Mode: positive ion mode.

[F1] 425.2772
70.0660;1.000 "C4H8N+"
72.0816;0.044 "C4H10N+"
84.0816;0.090 "C5H10N+"
86.0972;0.215 "C5H12N+"
98.0608;0.071 "C5H8NO+"
116.0712;0.104 "C5H10NO2+"
123.0558;0.135 "C6H7N2O+"
126.0555;0.091 "C6H8NO2+"
136.0762;0.046 "C8H10NO+"
183.1499;0.420 "C10H19N2O+"
211.1449;0.194 "C11H19N2O2+"
213.1242;0.147 "C10H17N2O3+"
215.1397;0.354 "C10H19N2O3+"
312.1928;0.351 "C15H26N3O4+ (loss of C6H11NO)"
341.1508;0.089
389.1721;0.044
Call: Likely formula C21H36N4O5 ([M+H]+, ion C21H37N4O5+). (p = 0.98). RT 598 s.
Ranked candidates for C21H36N4O5 [M+H]+: CCC(C)C(N)C(=O)N1CCCC1C(=O)N1CCCC1C(=O)NC(C(=O)O)C(C)C (in silico), p=0.12 | CC(C)CC(N)C(=O)N1CCCC1C(=O)N1CCCC1C(=O)NC(C(=O)O)C(C)C (in silico), p=0.06 | not listed, p=0.82

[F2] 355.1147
69.0344;0.112 "C4H5O+"
70.0661;0.052 "C4H8N+"
71.0501;0.092 "C4H7O+"
74.0609;0.050 "C3H8NO+"
81.0343;0.237 "C5H5O+"
84.0816;0.068 "C5H10N+"
99.0448;0.163 "C5H7O2+"
116.0712;0.041 "C5H10NO2+"
117.0553;0.049 "C5H9O3+"
128.0712;0.053 "C6H10NO2+"
132.0661;0.050 "C5H10NO3+"
136.0623;0.142
162.0416;0.146 "C5H8NO5+ (loss of C10H11NO3)"
176.0925;0.047 "C7H14NO4+ (loss of C8H5NO4)"
194.1031;0.104
221.0562;1.000 "C10H9N2O4+ (loss of C5H10O4)"
308.1980;0.097
309.2028;0.059
319.0934;0.051 "C15H15N2O6+ (loss of 2 H2O)"
337.1041;0.407 "C15H17N2O7+ (loss of H2O)"
Call: Likely formula C15H18N2O8 ([M+H]+, ion C15H19N2O8+). (p = 0.93). RT 583 s.

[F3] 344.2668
70.0661;0.088 "C4H8N+"
72.0817;0.030 "C4H10N+"
84.0816;0.074 "C5H10N+"
86.0972;0.153 "C5H12N+"
101.1081;0.020 "C5H13N2+"
102.0921;0.077 "C5H12NO+"
116.0712;0.263 "C5H10NO2+"
119.1185;0.027 "C5H15N2O+"
127.0872;0.019 "C6H11N2O+"
130.0868;0.019 "C6H12NO2+"
144.1136;0.410 "C6H14N3O+"
156.1389;0.141 "C9H18NO+ (loss of C7H16N4O2)"
161.1403;0.032 "C6H17N4O+ (loss of C10H17NO2)"
175.1199;0.021 "C6H15N4O2+ (loss of C10H19NO)"
184.1339;0.062 "C10H18NO2+ (loss of C6H16N4O)"
201.1242;0.136 "C9H17N2O3+ (loss of C7H17N3)"
264.1727;0.017
292.1668;0.021
310.2132;0.049
326.2574;0.025 "C16H32N5O2+ (loss of H2O)"
344.2666;1.000 "C16H34N5O3+ (precursor)"
Call: Likely formula C16H33N5O3 ([M+H]+, ion C16H34N5O3+). Likely class: Carboxylic acids and derivatives. (p = 0.84). RT 593 s.
Ranked candidates for C16H33N5O3 [M+H]+: CC(C)CC(=O)NC(C(=O)NC(CO)CCCNC(=N)N)C(C)C (in silico), p=0.12 | CCCC(=O)NC(CC(C)C)C(=O)NC(CO)CCCNC(=N)N (in silico), p=0.03 | CCCC(=O)NC(C(=O)NC(CO)CCCNC(=N)N)C(C)CC (in silico), p=0.03 | not listed, p=0.82

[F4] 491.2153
70.0660;1.000 "C4H8N+"
72.0817;0.044 "C4H10N+"
84.0816;0.064 "C5H10N+"
86.0972;0.087 "C5H12N+"
116.0712;0.055 "C5H10NO2+"
125.0715;0.054 "C6H9N2O+"
159.1134;0.074 "C7H15N2O2+"
167.0821;0.088 "C8H11N2O2+"
171.0770;0.090 "C7H11N2O3+"
185.0927;0.569 "C8H13N2O3+"
187.1085;0.068 "C8H15N2O3+"
187.1448;0.100 "C9H19N2O2+"
196.0612;0.150 "C9H10NO4+"
213.0878;0.165 "C9H13N2O4+"
215.1399;0.046 "C10H19N2O3+"
270.1460;0.055 "C12H20N3O4+"
279.1350;0.372 "C14H19N2O4+"
292.1302;0.047 "C14H18N3O4+ (loss of C9H13NO4)"
310.1412;0.041 "C14H20N3O5+ (loss of C9H11NO3)"
376.1888;0.060 "C19H26N3O5+ (loss of C4H5NO3)"
Call: Likely formula C23H30N4O8 ([M+H]+, ion C23H31N4O8+). (p = 1.00). RT 578 s.
Ranked candidates for C23H30N4O8 [M+H]+: NC(CC(=O)O)C(=O)N1CCCC1C(=O)N1CCCC1C(=O)NC(Cc1ccc(O)cc1)C(=O)O (in silico), p=0.19 | not listed, p=0.81

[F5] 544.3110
70.0661;0.299 "C4H8N+"
72.0817;0.100 "C4H10N+"
84.0816;0.097 "C5H10N+"
86.0973;0.450 "C5H12N+"
87.0561;0.119 "C3H7N2O+"
110.0720;0.069 "C5H8N3+"
116.0713;0.095 "C5H10NO2+"
123.0558;0.050 "C6H7N2O+"
156.0772;0.096 "C6H10N3O2+"
184.0725;0.165 "C7H10N3O3+"
185.0929;0.103 "C8H13N2O3+"
187.1084;0.051 "C8H15N2O3+"
195.0408;0.055 "C8H7N2O4+"
195.1137;0.050 "C10H15N2O2+"
199.1814;0.054 "C11H23N2O+"
201.0995;0.090 "C7H13N4O3+"
212.0675;0.305 "C8H10N3O4+"
213.0881;0.154 "C9H13N2O4+"
213.1239;0.171 "C10H17N2O3+"
215.1396;0.086 "C10H19N2O3+"
229.0939;1.000
231.0983;0.091
249.0877;0.068 "C12H13N2O4+"
297.1568;0.096
310.1772;0.184 "C15H24N3O4+"
325.1519;0.076 "C14H21N4O5+"
328.1152;0.178 "C13H18N3O7+"
342.1783;0.260 "C14H24N5O5+"
Call: Likely formula C23H41N7O8 ([M+H]+, ion C23H42N7O8+). (p = 0.98). RT 594 s.

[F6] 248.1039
70.0660;0.152 "C4H8N+ (loss of C8H6N2O3)"
72.0817;0.113 "C4H10N+ (loss of C8H4N2O3)"
74.0609;0.013 "C3H8NO+ (loss of C9H6N2O2)"
81.0708;0.012 "C6H9+ (loss of C6H5N3O3)"
82.0660;0.012 "C5H8N+ (loss of C7H6N2O3)"
84.0452;0.028 "C4H6NO+ (loss of C8H8N2O2)"
84.0816;0.122 "C5H10N+ (loss of C7H4N2O3)"
86.0358;0.018
86.0972;0.043
95.0863;0.012 "C7H11+ (loss of C5H3N3O3)"
98.0972;0.066
110.0719;0.016 "C5H8N3+ (loss of C7H6O3)"
112.0877;0.018 "C5H10N3+ (loss of C7H4O3)"
116.0712;0.182 "C5H10NO2+ (loss of C7H4N2O)"
118.0657;0.018 "C8H8N+ (loss of C4H6N2O3)"
130.0868;0.020
137.0601;0.017 "C8H9O2+ (loss of C4H5N3O)"
164.1078;0.024 "C10H14NO+ (loss of C2N2O2)"
175.1197;0.030
178.0869;0.031 "C10H12NO2+ (loss of C2H2N2O)"
192.1027;0.050 "C11H14NO2+ (loss of CN2O)"
202.0996;0.014 "C11H12N3O+ (loss of CH2O2)"
212.1651;0.044
216.1495;0.027
230.1758;0.058
233.0799;0.066 "C11H11N3O3+•"
239.1509;0.170
248.1037;1.000 "C12H14N3O3+ (precursor)"
Call: Likely formula C12H13N3O3 ([M+H]+, ion C12H14N3O3+). (p = 0.92). RT 577 s.

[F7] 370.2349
70.0661;0.038 "C4H8N+"
73.0477;0.023
84.0816;0.036 "C5H10N+"
86.0973;0.022 "C5H12N+"
91.0583;0.026
95.0611;0.036 "C5H7N2+"
110.0719;0.239 "C5H8N3+"
112.0876;0.049 "C5H10N3+"
116.0712;0.021 "C5H10NO2+"
128.0712;0.018 "C6H10NO2+"
156.0773;0.216 "C6H10N3O2+"
285.0108;0.025
324.2292;0.295 "C17H30N3O3+ (loss of CH2O2)"
326.2451;0.038 "C17H32N3O3+ (loss of CO2)"
334.2400;0.015
370.2344;1.000 "C18H32N3O5+ (precursor)"
Call: Tentative composition C18H32N3O5+. (p = 0.84). RT 594 s.

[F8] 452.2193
70.0661;0.476 "C4H8N+"
72.0817;0.361 "C4H10N+"
84.0816;0.566 "C5H10N+"
86.0972;0.226 "C5H12N+"
110.0720;0.172 "C5H8N3+"
112.1127;0.115 "C7H14N+"
114.0669;0.093 "C4H8N3O+"
116.0713;0.227 "C5H10NO2+"
120.0814;0.088 "C8H10N+"
129.1392;0.334 "C7H17N2+"
130.0868;0.626 "C6H12NO2+"
131.0905;0.086
147.1133;0.726 "C6H15N2O2+"
148.1171;0.147
155.1184;0.187 "C8H15N2O+"
156.0773;0.102 "C6H10N3O2+"
172.1450;0.168 "C8H18N3O+"
213.1241;0.132 "C10H17N2O3+"
215.1398;0.201 "C10H19N2O3+"
281.0820;0.252 "C17H13O4+ (loss of C8H17N3O)"
307.0613;0.346 "C18H11O5+ (loss of C7H19N3)"
336.1245;0.128 "C20H18NO4+ (loss of C5H12N2O)"
363.1352;0.125 "C21H19N2O4+ (loss of C4H11NO)"
364.1192;0.925 "C21H18NO5+ (loss of C4H12N2)"
378.1351;0.177 "C22H20NO5+ (loss of C3H10N2)"
434.2086;0.149 "C25H28N3O4+ (loss of H2O)"
435.1933;0.350 "C25H27N2O5+ (loss of NH3)"
452.2194;1.000 "C25H30N3O5+ (precursor)"
Call: Best formula C25H29N3O5 as [M+H]+; not identified further. RT 582 s.

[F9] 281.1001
120.0661;0.131 "C4H10NO3+ (loss of C6H3N5O)"
136.0622;1.000
136.0757;0.259
162.0415;0.742 "C6H4N5O+ (loss of C4H9NO3)"
281.1005;0.063 "C10H13N6O4+ (precursor)"
Call: Likely formula C10H12N6O4 ([M+H]+, ion C10H13N6O4+). (p = 0.95). RT 581 s.
Ranked candidates for C10H12N6O4 [M+H]+: 3-hydroxy-2-(7H-purin-6-ylcarbamoylamino)butanoic acid, CC(O)C(NC(=O)Nc1ncnc2nc[nH]c12)C(=O)O, p=0.47 | not listed, p=0.53

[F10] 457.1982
70.0661;0.436 "C4H8N+"
72.0817;0.461 "C4H10N+"
84.0817;0.170 "C5H10N+"
86.0973;0.223 "C5H12N+"
110.0720;0.069
114.0669;0.179
116.0713;0.189 "C5H10NO2+"
120.0814;0.080 "C8H10N+"
129.1028;0.075 "C6H13N2O+"
130.0868;0.076 "C6H12NO2+"
173.0928;0.078 "C7H13N2O3+"
201.0555;0.451 "C12H9O3+"
213.1240;0.081 "C10H17N2O3+"
229.1553;0.167 "C11H21N2O3+"
256.0614;0.250 "C14H10NO4+"
287.0927;0.080 "C16H15O5+ (loss of C8H14N2O2)"
297.1177;0.070
298.1086;0.226 "C17H16NO4+ (loss of C7H13NO3)"
315.1353;0.094 "C17H19N2O4+ (loss of C7H10O3)"
323.0926;0.472 "C19H15O5+ (loss of C5H14N2O2)"
352.1190;0.067 "C20H18NO5+ (loss of C4H11NO2)"
373.1772;0.094 "C20H25N2O5+ (loss of C4H4O2)"
394.1661;0.087 "C23H24NO5+ (loss of CH5NO2)"
422.1614;1.000 "C24H24NO6+ (loss of H2O + NH3)"
423.1637;0.068
439.1883;0.831 "C24H27N2O6+ (loss of H2O)"
440.1820;0.068
457.1984;0.135 "C24H29N2O7+ (precursor)"
Call: Likely formula C24H28N2O7 ([M+H]+, ion C24H29N2O7+). (p = 0.76). RT 584 s.
Ranked candidates for C24H28N2O7 [M+H]+: COc1cc(C2c3cc(O)c(OC)cc3C=C(C(=O)O)C2C(=O)NCCCCN)ccc1O (in silico), p=0.11 | not listed, p=0.89

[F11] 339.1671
70.0661;0.093 "C4H8N+"
84.0816;0.094 "C5H10N+"
110.0720;0.052 "C5H8N3+"
116.0713;0.049 "C5H10NO2+"
124.0875;0.055 "C6H10N3+"
152.0711;0.059 "C8H10NO2+ (loss of C7H13N3O3)"
164.0711;0.060 "C9H10NO2+ (loss of C6H13N3O3)"
175.1197;0.058 "C6H15N4O2+ (loss of C9H8O3)"
188.0828;0.050 "C10H10N3O+ (loss of C5H13NO4)"
205.0730;0.056 "C9H9N4O2+ (loss of C6H14O3)"
223.0833;0.097 "C9H11N4O3+ (loss of C6H12O2)"
234.1243;0.544 "C12H16N3O2+ (loss of C3H7NO3)"
240.1098;0.241
262.1198;0.052 "C13H16N3O3+ (loss of C2H7NO2)"
280.1301;0.599 "C13H18N3O4+ (loss of C2H5NO)"
322.1406;1.000 "C15H20N3O5+ (loss of NH3)"
Call: Ion formula C15H23N4O5+; adduct and structure open. (p = 0.99). RT 587 s.

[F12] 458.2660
70.0661;0.741 "C4H8N+"
72.0817;0.518 "C4H10N+"
84.0816;0.271 "C5H10N+"
86.0973;1.000 "C5H12N+"
87.0561;0.118 "C3H7N2O+"
110.0720;0.139 "C5H8N3+"
114.0668;0.128 "C4H8N3O+"
116.0713;0.376 "C5H10NO2+"
120.0814;0.373 "C8H10N+"
122.0719;0.311 "C6H8N3+"
130.0869;0.103 "C6H12NO2+"
133.0613;0.241 "C4H9N2O3+"
136.0762;0.514 "C8H10NO+"
147.0446;0.410 "C9H7O2+"
176.1077;0.374 "C11H14NO+"
185.1656;0.317 "C10H21N2O+"
200.1402;0.140 "C9H18N3O2+"
201.1241;0.102 "C9H17N2O3+"
206.1184;0.880 "C12H16NO2+"
213.1607;0.226 "C11H21N2O2+"
223.1449;0.136 "C12H19N2O2+"
229.1188;0.123 "C10H17N2O4+"
246.1456;0.113 "C10H20N3O4+"
277.1921;0.263 "C16H25N2O2+ (loss of C9H11NO3)"
283.1452;0.170 "C17H19N2O2+ (loss of C8H17NO3)"
294.2188;0.504 "C16H28N3O2+ (loss of C9H8O3)"
423.1638;0.105
440.2557;0.483 "C25H34N3O4+ (loss of H2O)"
Call: Tentative composition C25H36N3O5+. (p = 0.72). RT 582 s.

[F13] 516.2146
70.0661;1.000 "C4H8N+"
72.0817;0.043 "C4H10N+"
84.0816;0.055 "C5H10N+"
86.0973;0.061 "C5H12N+"
115.0873;0.051 "C5H11N2O+"
116.0713;0.122 "C5H10NO2+"
153.1029;0.043 "C8H13N2O+"
156.0773;0.051 "C6H10N3O2+"
201.1067;0.087 "C9H17N2OS+"
224.1038;0.062 "C10H14N3O3+"
229.1014;0.058
229.1554;0.094 "C11H21N2O3+"
242.1145;0.052 "C10H16N3O4+"
252.0988;0.066 "C11H14N3O4+"
270.1095;0.663 "C11H16N3O5+"
325.1522;0.067 "C14H21N4O5+ (loss of C7H13NO3S)"
Call: Likely formula C21H33N5O8S ([M+H]+, ion C21H34N5O8S+). (p = 0.95). RT 590 s.

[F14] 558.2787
70.0660;0.416 "C4H8N+"
72.0817;0.229 "C4H10N+"
84.0452;0.133 "C4H6NO+"
102.0556;0.795 "C4H8NO2+"
118.0868;0.178 "C5H12NO2+"
167.0822;0.059 "C8H11N2O2+"
183.1135;0.147 "C9H15N2O2+"
185.0926;0.582 "C8H13N2O3+"
195.0771;0.174 "C9H11N2O3+"
196.0613;0.065 "C9H10NO4+"
199.1084;0.078 "C9H15N2O3+"
201.1241;0.131 "C9H17N2O3+"
213.0876;0.731 "C9H13N2O4+"
217.1553;0.062 "C10H21N2O3+"
227.1032;0.227 "C10H15N2O4+"
229.1189;0.056 "C10H17N2O4+"
282.1092;0.048 "C12H16N3O5+"
306.1096;0.048 "C14H16N3O5+"
314.1358;0.087 "C13H20N3O6+"
324.1201;0.222 "C14H18N3O6+"
326.1718;0.051 "C15H24N3O5+"
342.1305;1.000 "C14H20N3O7+"
413.2047;0.049 "C18H29N4O7+ (loss of C6H11NO3)"
441.1994;0.044 "C19H29N4O8+ (loss of C5H11NO2)"
Call: Likely formula C24H39N5O10 ([M+H]+, ion C24H40N5O10+). (p = 1.00). RT 594 s.
Ranked candidates for C24H39N5O10 [M+H]+: CC(C)C(NC(=O)C(NC(=O)C(CCC(=O)O)NC(=O)C1CCCN1C(=O)C(N)CC(=O)O)C(C)C)C(=O)O (in silico), p=0.17 | not listed, p=0.83

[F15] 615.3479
70.0660;0.053 "C4H8N+"
86.0972;0.614 "C5H12N+"
87.0560;0.088 "C3H7N2O+"
130.0504;0.170 "C5H8NO3+"
147.0768;0.858 "C5H11N2O3+"
155.1183;0.047 "C8H15N2O+"
157.1340;0.042 "C8H17N2O+"
171.1133;0.046 "C8H15N2O2+"
183.1135;0.070 "C9H15N2O2+"
197.1293;0.047 "C10H17N2O2+"
200.1400;0.553 "C9H18N3O2+"
211.1084;0.080 "C10H15N2O3+"
228.1347;1.000 "C10H18N3O3+"
242.1506;0.177 "C11H20N3O3+"
252.1351;0.041 "C12H18N3O3+"
260.1613;0.326 "C11H22N3O4+"
268.1301;0.091 "C12H18N3O4+"
270.1458;0.080 "C12H20N3O4+"
285.1566;0.848
311.1724;0.068
328.1991;0.060
339.1675;0.087
356.1939;0.353
Call: Likely formula C26H46N8O9 ([M+H]+, ion C26H47N8O9+). (p = 0.99). RT 589 s.

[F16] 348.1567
70.0661;0.491 "C4H8N+"
72.0817;0.244 "C4H10N+"
74.0610;0.320 "C3H8NO+"
84.0453;0.088 "C4H6NO+"
84.0816;1.000 "C5H10N+"
86.0972;0.234 "C5H12N+"
96.0815;0.109 "C6H10N+"
110.0720;0.257 "C5H8N3+"
116.0712;0.314 "C5H10NO2+"
120.0814;0.066 "C8H10N+"
126.0555;0.063 "C6H8NO2+"
128.0714;0.070 "C6H10NO2+"
129.1028;0.066 "C6H13N2O+"
130.0868;0.150 "C6H12NO2+"
136.0760;0.057 "C8H10NO+"
156.0773;0.447 "C6H10N3O2+ (loss of C11H12O3)"
157.0813;0.058
173.1292;0.202 "C8H17N2O2+ (loss of C9H5NO3)"
201.1239;0.076 "C9H17N2O3+ (loss of C8H5NO2)"
235.1200;0.082
253.1304;0.120
280.1667;0.090
284.1399;0.110 "C16H18N3O2+ (loss of CH2O2 + H2O)"
295.0959;0.059
302.1512;0.543 "C16H20N3O3+ (loss of CH2O2)"
303.1729;0.143
330.1359;0.169
348.1543;0.297 "C17H22N3O5+ (precursor)"
Call: C17H22N3O5+ fits the precursor and fragments; [M+H]+ of C17H21N3O5. Structure not assigned. RT 575 s.

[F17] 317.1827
70.0661;0.044 "C4H8N+"
84.0817;0.059 "C5H10N+"
85.0405;1.000 "C3H5N2O+"
152.0712;0.069 "C8H10NO2+ (loss of C5H15N3O3)"
155.1072;0.105 "C9H15O2+ (loss of C4H10N4O3)"
173.1178;0.148 "C9H17O3+ (loss of C4H8N4O2)"
Call: Level 4: C13H24N4O5 | [M+H]+. RT 580 s.

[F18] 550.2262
84.0452;0.064 "C4H6NO+"
126.0554;0.415 "C6H8NO2+"
138.0553;1.000 "C7H8NO2+"
144.0659;0.172 "C6H10NO3+"
168.0659;0.418 "C8H10NO3+"
186.0766;0.292 "C8H12NO4+"
204.0872;0.306 "C8H14NO5+"
Call: Ion formula C22H36N3O13+; adduct and structure open. Likely class: Organooxygen compounds. (p = 1.00). RT 588 s.
Ranked candidates: (NAG)(NAM)-A, CC(=O)NC1C(OC2C(CO)OC(O)C(NC(C)=O)C2OC(C)C(=O)NC(C)C(=O)O)OC(CO)C(O)C1O as [M+H-H2O]+, p=0.30 | (NAG)(anNAM)-A, CC(=O)NC1C(OC2C3COC(O3)C(NC(C)=O)C2OC(C)C(=O)NC(C)C(=O)O)OC(CO)C(O)C1O as [M+H]+, p=0.10 | not listed, p=0.60

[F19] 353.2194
70.0661;0.251 "C4H8N+"
72.0817;0.134 "C4H10N+"
84.0452;0.032 "C4H6NO+"
84.0816;0.200 "C5H10N+"
86.0972;0.168 "C5H12N+"
88.0401;0.037 "C3H6NO2+"
110.0719;0.071 "C5H8N3+"
114.1032;0.044 "C5H12N3+"
115.0872;0.078 "C5H11N2O+"
116.0712;0.119 "C5H10NO2+"
128.1187;0.044 "C6H14N3+"
129.1028;0.201 "C6H13N2O+"
130.0868;0.083 "C6H12NO2+"
147.1133;0.037 "C6H15N2O2+"
156.0767;0.038 "C6H10N3O2+ (loss of C11H19NO2)"
167.0706;0.079 "C9H11O3+ (loss of C8H18N4O)"
204.0776;0.036
209.0810;0.052
222.1131;0.033 "C12H16NO3+ (loss of C5H13N3O)"
249.1437;0.065
250.1466;0.049
279.1713;0.145 "C15H23N2O3+ (loss of C2H6N2O)"
280.1553;0.397 "C15H22NO4+ (loss of C2H7N3)"
297.1820;0.172 "C15H25N2O4+ (loss of C2H4N2)"
305.1507;0.031
322.1772;0.111 "C16H24N3O4+ (loss of CH5N)"
336.1932;0.166 "C17H26N3O4+ (loss of NH3)"
353.2189;1.000 "C17H29N4O4+ (precursor)"
Call: Ion C17H29N4O4+; neutral C17H28N4O4, RDBE 6; structure open. RT 576 s.

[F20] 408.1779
70.0660;0.142 "C4H8N+"
72.0817;0.052 "C4H10N+"
84.0815;1.000 "C5H10N+"
86.0972;0.276 "C5H12N+"
110.0720;0.041 "C5H8N3+"
116.0712;0.102 "C5H10NO2+"
120.0813;0.179 "C8H10N+"
130.0868;0.222 "C6H12NO2+"
200.1402;0.107 "C9H18N3O2+"
217.0651;0.048 "C16H9O+ (loss of C3H17N3O6)"
233.1655;0.214 "C14H21N2O+ (loss of C5H5NO6)"
261.0876;0.080 "C13H13N2O4+ (loss of C6H13NO3)"
279.0985;0.182 "C13H15N2O5+ (loss of C6H11NO2)"
327.1350;0.056 "C18H19N2O4+ (loss of CH7NO3)"
345.1456;0.338 "C18H21N2O5+ (loss of CH5NO2)"
372.1565;0.147 "C19H22N3O5+ (loss of 2 H2O)"
373.1401;0.083 "C19H21N2O6+ (loss of H2O + NH3)"
391.1511;0.224 "C19H23N2O7+ (loss of NH3)"
408.1773;0.214 "C19H26N3O7+ (precursor)"
Call: Likely formula C19H25N3O7 ([M+H]+, ion C19H26N3O7+). (p = 0.79). RT 583 s.

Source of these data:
Sample origin: Mus musculus
Mass spectrometer: Q-Exactive
Preparation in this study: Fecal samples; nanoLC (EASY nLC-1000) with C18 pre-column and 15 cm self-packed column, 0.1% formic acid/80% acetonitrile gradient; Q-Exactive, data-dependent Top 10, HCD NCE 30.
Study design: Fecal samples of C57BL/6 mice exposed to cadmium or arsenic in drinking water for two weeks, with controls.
Medium: drinking water
Method: nanoLC Q-Exactive positive DDA
Strain: C57BL/6
Material: feces
Time: 2 weeks exposure
Title: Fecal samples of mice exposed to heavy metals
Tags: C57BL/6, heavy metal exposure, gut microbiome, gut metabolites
